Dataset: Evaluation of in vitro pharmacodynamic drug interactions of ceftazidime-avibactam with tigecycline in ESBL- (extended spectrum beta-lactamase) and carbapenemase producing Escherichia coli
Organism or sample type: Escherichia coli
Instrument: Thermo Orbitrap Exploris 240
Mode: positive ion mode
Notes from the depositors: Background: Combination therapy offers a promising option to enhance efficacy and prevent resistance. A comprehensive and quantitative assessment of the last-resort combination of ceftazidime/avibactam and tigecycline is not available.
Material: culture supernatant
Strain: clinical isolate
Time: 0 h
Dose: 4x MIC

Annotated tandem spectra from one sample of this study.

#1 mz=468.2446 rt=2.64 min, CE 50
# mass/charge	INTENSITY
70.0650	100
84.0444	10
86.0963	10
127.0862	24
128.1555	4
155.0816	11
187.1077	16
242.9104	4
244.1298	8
Composition C21H34N5O7+; not identified further. Class: Polypeptides. Confidence 0.99.
Peak assignments: 70.0650 C4H8N+; 84.0444 C4H6NO+; 86.0963 C5H12N+; 127.0862 C6H11N2O+; 155.0816 C7H11N2O2+; 187.1077 C8H15N2O3+

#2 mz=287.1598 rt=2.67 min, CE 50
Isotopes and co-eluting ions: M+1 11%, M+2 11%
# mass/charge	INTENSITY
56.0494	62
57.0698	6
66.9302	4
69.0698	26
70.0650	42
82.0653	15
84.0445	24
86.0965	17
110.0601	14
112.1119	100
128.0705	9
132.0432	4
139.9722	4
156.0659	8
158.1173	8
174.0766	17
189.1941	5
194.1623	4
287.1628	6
Composition C13H23N2O5+; not identified further. Class: Carboxylic acids and derivatives. Confidence 0.92.
Peak assignments: 56.0494 C3H6N+; 57.0698 C4H9+; 69.0698 C5H9+; 70.0650 C4H8N+; 82.0653 C5H8N+; 84.0445 C4H6NO+; 86.0965 C5H12N+; 110.0601 C6H8NO+; 112.1119 C7H14N+; 128.0705 C6H10NO2+; 132.0432 C8H6NO+; 156.0659 C7H10NO3+; 158.1173 C8H16NO2+; 174.0766 C7H12NO4+; 287.1628 C13H23N2O5+ (precursor)

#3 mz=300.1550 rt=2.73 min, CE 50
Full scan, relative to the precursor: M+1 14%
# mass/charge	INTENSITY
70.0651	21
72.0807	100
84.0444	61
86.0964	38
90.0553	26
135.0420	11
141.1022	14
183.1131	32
Ion C13H22N3O5+, likely [M+H]+ of C13H21N3O5; structure open. Confidence 0.75.
Possible structures for C13H21N3O5 [M+H]+ (probability): CC(NC(=O)C(NC(=O)C1CCC(=O)N1)C(C)C)C(=O)O (in silico): 16%; CC(NC(=O)C1CCC(=O)N1)C(=O)NC(C(=O)O)C(C)C (in silico): 3%; none of these: 81%
Peak assignments: 70.0651 C4H8N+; 72.0807 C4H10N+; 84.0444 C4H6NO+; 86.0964 C5H12N+; 90.0553 C3H8NO2+; 135.0420 C6H5N3O+•; 141.1022 C7H13N2O+; 183.1131 C9H15N2O2+

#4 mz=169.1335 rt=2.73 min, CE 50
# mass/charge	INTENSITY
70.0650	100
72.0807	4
Composition C9H17N2O+; not identified further. May be an in-source fragment. Confidence 1.00.
Peak assignments: 70.0650 C4H8N+; 72.0807 C4H10N+

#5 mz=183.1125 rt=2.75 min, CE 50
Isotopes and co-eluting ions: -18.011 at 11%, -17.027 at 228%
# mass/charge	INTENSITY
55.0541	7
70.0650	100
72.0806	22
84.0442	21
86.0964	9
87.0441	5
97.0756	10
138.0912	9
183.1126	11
Composition C9H15N2O2+; not identified further. Confidence 0.97.
Peak assignments: 55.0541 C4H7+; 70.0650 C4H8N+; 72.0806 C4H10N+; 84.0442 C4H6NO+; 86.0964 C5H12N+; 87.0441 C4H7O2+; 97.0756 C5H9N2+; 138.0912 C8H12NO+; 183.1126 C9H15N2O2+ (precursor)

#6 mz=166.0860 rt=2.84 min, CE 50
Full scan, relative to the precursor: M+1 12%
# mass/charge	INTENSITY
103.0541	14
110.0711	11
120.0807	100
Composition C9H12NO2+; not identified further. Class: Carboxylic acids and derivatives. May be an in-source fragment. Confidence 1.00.
Peak assignments: 103.0541 C8H7+; 120.0807 C8H10N+

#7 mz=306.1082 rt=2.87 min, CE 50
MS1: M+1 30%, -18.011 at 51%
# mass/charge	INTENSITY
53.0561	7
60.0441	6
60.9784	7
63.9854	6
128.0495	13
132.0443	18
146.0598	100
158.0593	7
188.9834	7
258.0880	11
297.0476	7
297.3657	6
Ion C14H16N3O5+, likely [M+H]+ of C14H15N3O5; structure open. Confidence 0.92.
Possible structures for C14H15N3O5 [M+H]+ (probability): NC(=O)CC(NC(=O)CC1C(=O)Nc2ccccc21)C(=O)O (in silico): 8%; O=C(O)CNC(=O)CNC(=O)CC1C(=O)Nc2ccccc21 (in silico): 7%; none of these: 85%
Peak assignments: 60.0441 C2H6NO+; 128.0495 C9H6N+; 132.0443 C8H6NO+; 146.0598 C9H8NO+; 158.0593 C10H8NO+; 258.0880 C13H12N3O3+

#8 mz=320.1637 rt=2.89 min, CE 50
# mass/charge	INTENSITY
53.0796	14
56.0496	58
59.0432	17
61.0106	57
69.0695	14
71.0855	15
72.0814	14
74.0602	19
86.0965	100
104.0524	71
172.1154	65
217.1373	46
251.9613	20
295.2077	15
Ion C13H26N3O4S+, likely [M+H]+ of C13H25N3O4S; structure open. Confidence 0.98.
Possible structures for C13H25N3O4S [M+H]+ (probability): Met-Ile-Gly, CCC(C)C(NC(=O)C(N)CCSC)C(=O)NCC(=O)O: 35%; Met-Leu-Gly, CSCCC(N)C(=O)NC(CC(C)C)C(=O)NCC(=O)O: 8%; none of these: 57%
Peak assignments: 56.0496 C3H6N+; 61.0106 C2H5S+; 69.0695 C5H9+; 71.0855 C5H11+; 72.0814 C4H10N+; 74.0602 C3H8NO+; 86.0965 C5H12N+; 104.0524 C4H10NS+; 172.1154 C9H18NS+; 217.1373 C10H21N2OS+

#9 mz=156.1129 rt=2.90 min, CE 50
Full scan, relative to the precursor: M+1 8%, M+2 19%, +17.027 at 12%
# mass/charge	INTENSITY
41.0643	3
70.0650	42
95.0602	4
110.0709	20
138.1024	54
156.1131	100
Ion C7H14N3O+, likely [M+H]+ of C7H13N3O; structure open. Confidence 0.97.
Peak assignments: 70.0650 C4H8N+; 95.0602 C5H7N2+; 110.0709 C5H8N3+; 138.1024 C7H12N3+; 156.1131 C7H14N3O+ (precursor)

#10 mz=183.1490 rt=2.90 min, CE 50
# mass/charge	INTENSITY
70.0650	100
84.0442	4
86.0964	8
Composition C10H19N2O+; not identified further. Class: Carboxylic acids and derivatives. May be an in-source fragment. Confidence 1.00.
Peak assignments: 70.0650 C4H8N+; 84.0442 C4H6NO+; 86.0964 C5H12N+

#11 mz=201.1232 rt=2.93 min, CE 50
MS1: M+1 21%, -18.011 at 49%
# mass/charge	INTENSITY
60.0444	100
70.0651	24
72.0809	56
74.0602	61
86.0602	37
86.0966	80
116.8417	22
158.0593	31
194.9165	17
Composition C9H17N2O3+; not identified further. Confidence 1.00.
Peak assignments: 60.0444 C2H6NO+; 70.0651 C4H8N+; 72.0809 C4H10N+; 74.0602 C3H8NO+; 86.0602 C4H8NO+; 86.0966 C5H12N+

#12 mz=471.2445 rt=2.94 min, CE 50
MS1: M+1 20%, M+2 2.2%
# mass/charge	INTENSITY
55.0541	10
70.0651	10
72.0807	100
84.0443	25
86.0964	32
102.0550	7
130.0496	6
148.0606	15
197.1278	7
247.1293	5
Composition C21H35N4O8+; not identified further. Confidence 0.90.
Peak assignments: 55.0541 C4H7+; 70.0651 C4H8N+; 72.0807 C4H10N+; 84.0443 C4H6NO+; 86.0964 C5H12N+; 102.0550 C4H8NO2+; 130.0496 C5H8NO3+; 148.0606 C5H10NO4+; 197.1278 C10H17N2O2+; 247.1293 C10H19N2O5+

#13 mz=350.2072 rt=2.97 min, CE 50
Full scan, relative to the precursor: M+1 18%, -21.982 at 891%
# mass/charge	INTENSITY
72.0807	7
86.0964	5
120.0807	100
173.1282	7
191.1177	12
Ion C18H28N3O4+, likely [M+H]+ of C18H27N3O4; structure open. Confidence 0.99.
Possible structures for C18H27N3O4 [M+H]+ (probability): Ala-Phe-Leu, CC(C)CC(NC(=O)C(Cc1ccccc1)NC(=O)C(C)N)C(=O)O: 11%; Ala-Phe-Ile, CCC(C)C(NC(=O)C(Cc1ccccc1)NC(=O)C(C)N)C(=O)O: 6%; none of these: 83%
Peak assignments: 72.0807 C4H10N+; 86.0964 C5H12N+; 120.0807 C8H10N+; 173.1282 C8H17N2O2+; 191.1177 C11H15N2O+

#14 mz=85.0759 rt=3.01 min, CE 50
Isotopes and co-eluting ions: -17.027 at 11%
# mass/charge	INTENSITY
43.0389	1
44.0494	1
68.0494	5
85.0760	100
Ion C4H9N2+, likely [M+H]+ of C4H8N2; structure open. Confidence 0.99.
Peak assignments: 44.0494 C2H6N+; 68.0494 C4H6N+; 85.0760 C4H9N2+ (precursor)

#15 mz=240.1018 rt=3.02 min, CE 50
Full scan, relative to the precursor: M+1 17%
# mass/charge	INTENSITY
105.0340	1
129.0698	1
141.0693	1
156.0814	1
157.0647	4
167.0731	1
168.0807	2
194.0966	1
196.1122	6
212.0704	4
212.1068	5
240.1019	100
Composition C15H14NO2+; not identified further. Confidence 0.99.
Peak assignments: 105.0340 C7H5O+; 129.0698 C10H9+; 141.0693 C11H9+; 156.0814 C11H10N+; 157.0647 C11H9O+; 167.0731 C12H9N+•; 168.0807 C12H10N+; 194.0966 C14H12N+; 196.1122 C14H14N+; 212.0704 C13H10NO2+; 212.1068 C14H14NO+; 240.1019 C15H14NO2+ (precursor)

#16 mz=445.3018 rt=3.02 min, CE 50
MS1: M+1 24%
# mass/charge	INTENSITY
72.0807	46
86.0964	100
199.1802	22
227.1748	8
Ion C21H41N4O6+, likely [M+H]+ of C21H40N4O6; structure open. Confidence 0.99.
Peak assignments: 72.0807 C4H10N+; 86.0964 C5H12N+; 199.1802 C11H23N2O+; 227.1748 C12H23N2O2+

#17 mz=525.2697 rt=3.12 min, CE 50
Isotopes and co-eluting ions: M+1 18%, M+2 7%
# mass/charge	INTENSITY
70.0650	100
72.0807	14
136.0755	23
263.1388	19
Composition C28H37N4O6+; not identified further. Class: Carboxylic acids and derivatives. Confidence 0.97.
Possible structures (probability): CC(C)C(NC(=O)C(N)Cc1ccc(O)cc1)C(=O)N1CCCC1C(=O)NC(Cc1ccccc1)C(=O)O as [M+H]+ (in silico): 8%; Prolylyphenylalanine, O=C(O)C(Cc1ccccc1)NC(=O)C1CCCN1 as [2M+H]+: 4%; none of these: 88%
Peak assignments: 70.0650 C4H8N+; 72.0807 C4H10N+; 136.0755 C8H10NO+; 263.1388 C14H19N2O3+

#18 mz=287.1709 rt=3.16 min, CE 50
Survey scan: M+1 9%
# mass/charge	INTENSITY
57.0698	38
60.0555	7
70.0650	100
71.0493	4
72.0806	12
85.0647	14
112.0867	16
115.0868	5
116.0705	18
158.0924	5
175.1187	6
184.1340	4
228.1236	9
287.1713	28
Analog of Arg-C5:0 (CCCCC(=O)NC(CCCNC(=N)N)C(=O)O); mass difference +27.9949, +CO. Formula C12H22N4O4, [M+H]+. The formula is firmer than the structure.
Peak assignments: 57.0698 C4H9+; 70.0650 C4H8N+; 71.0493 C4H7O+; 72.0806 C4H10N+; 85.0647 C5H9O+; 112.0867 C5H10N3+; 115.0868 C5H11N2O+; 116.0705 C5H10NO2+; 158.0924 C6H12N3O2+; 175.1187 C6H15N4O2+; 184.1340 C10H18NO2+; 228.1236 C11H18NO4+; 287.1713 C12H23N4O4+ (precursor)
